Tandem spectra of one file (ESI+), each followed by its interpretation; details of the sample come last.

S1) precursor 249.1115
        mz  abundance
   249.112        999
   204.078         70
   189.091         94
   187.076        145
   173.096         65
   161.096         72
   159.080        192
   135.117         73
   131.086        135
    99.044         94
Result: The ion is C14H17O4+. Retention time: 160 s.
Annotated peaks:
249.112 C14H17O4+ precursor
204.078 C12H12O3+•
189.091 C12H13O2+ (loss of C2H4O2)
187.076 C12H11O2+ (loss of C2H6O2)
173.096 C12H13O+ (loss of C2H4O3)
161.096 C11H13O+ (loss of C3H4O3)
159.080 C11H11O+ (loss of C3H6O3)
135.117 C10H15+
131.086 C10H11+
99.044 C5H7O2+

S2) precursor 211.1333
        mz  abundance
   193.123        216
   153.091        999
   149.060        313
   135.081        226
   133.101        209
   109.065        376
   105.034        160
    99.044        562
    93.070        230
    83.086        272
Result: The ion is C12H19O3+. Retention time: 151 s.
Annotated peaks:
193.123 C12H17O2+ (loss of H2O)
153.091 C9H13O2+ (loss of C3H6O)
149.060 C9H9O2+ (loss of C3H10O)
135.081 C9H11O+ (loss of C3H8O2)
133.101 C10H13+ (loss of C2H6O3)
109.065 C7H9O+
105.034 C7H5O+
99.044 C5H7O2+
93.070 C7H9+
83.086 C6H11+

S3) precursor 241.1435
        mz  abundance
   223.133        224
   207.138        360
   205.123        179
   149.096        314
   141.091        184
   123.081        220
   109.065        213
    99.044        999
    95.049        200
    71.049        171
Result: The ion is C13H21O4+. Retention time: 148 s.
Annotated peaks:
223.133 C13H19O3+ (loss of H2O)
205.123 C13H17O2+ (loss of 2 H2O)
149.096 C10H13O+ (loss of C3H8O3)
141.091 C8H13O2+
123.081 C8H11O+
109.065 C7H9O+
99.044 C5H7O2+
95.049 C6H7O+
71.049 C4H7O+

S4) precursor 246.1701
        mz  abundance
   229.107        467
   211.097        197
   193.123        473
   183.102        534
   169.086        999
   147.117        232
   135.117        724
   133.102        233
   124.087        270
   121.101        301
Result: C12H24NO4+; most likely C12H20O4 as [M+NH4]+. No structure assigned. Retention time: 155 s.
Annotated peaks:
193.123 C12H17O2+ (loss of 2 H2O + NH3)
183.102 C10H15O3+ (loss of C2H9NO)
169.086 C9H13O3+ (loss of C3H11NO)
147.117 C11H15+ (loss of CH9NO4)
135.117 C10H15+
133.102 C10H13+
121.101 C9H13+

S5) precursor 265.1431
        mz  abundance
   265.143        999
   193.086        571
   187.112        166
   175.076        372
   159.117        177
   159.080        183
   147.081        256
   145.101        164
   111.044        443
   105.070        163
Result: The ion is C15H21O4+. Retention time: 148 s.
Annotated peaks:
265.143 C15H21O4+ precursor
193.086 C11H13O3+ (loss of C4H8O)
187.112 C13H15O+ (loss of C2H6O3)
175.076 C11H11O2+ (loss of C4H10O2)
159.117 C12H15+
159.080 C11H11O+
147.081 C10H11O+
145.101 C11H13+
111.044 C6H7O2+
105.070 C8H9+

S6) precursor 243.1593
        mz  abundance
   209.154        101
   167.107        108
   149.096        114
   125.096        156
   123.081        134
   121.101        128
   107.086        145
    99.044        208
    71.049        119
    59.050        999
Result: The ion is C13H23O4+. Retention time: 164 s.
Annotated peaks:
167.107 C10H15O2+ (loss of C3H8O2)
149.096 C10H13O+ (loss of C3H10O3)
125.096 C8H13O+
123.081 C8H11O+
121.101 C9H13+
107.086 C8H11+
99.044 C5H7O2+
71.049 C4H7O+
59.050 C3H7O+

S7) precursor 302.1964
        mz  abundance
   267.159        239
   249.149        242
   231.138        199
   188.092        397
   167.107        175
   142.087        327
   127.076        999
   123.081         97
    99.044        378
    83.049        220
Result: The ion is C15H28NO5+. Retention time: 170 s.
Annotated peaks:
267.159 C15H23O4+ (loss of H2O + NH3)
249.149 C15H21O3+ (loss of 2 H2O + NH3)
231.138 C15H19O2+ (loss of H9NO3)
188.092 C8H14NO4+
167.107 C10H15O2+
127.076 C7H11O2+
123.081 C8H11O+
99.044 C5H7O2+
83.049 C5H7O+

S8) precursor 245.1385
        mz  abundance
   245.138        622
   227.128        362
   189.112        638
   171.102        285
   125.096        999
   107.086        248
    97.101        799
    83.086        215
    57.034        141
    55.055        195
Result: The ion is C12H21O5+. Retention time: 175 s.
Annotated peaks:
245.138 C12H21O5+ precursor
227.128 C12H19O4+ (loss of H2O)
189.112 C9H17O4+ (loss of C3H4O)
171.102 C9H15O3+ (loss of C3H6O2)
125.096 C8H13O+
107.086 C8H11+
97.101 C7H13+
83.086 C6H11+
57.034 C3H5O+
55.055 C4H7+

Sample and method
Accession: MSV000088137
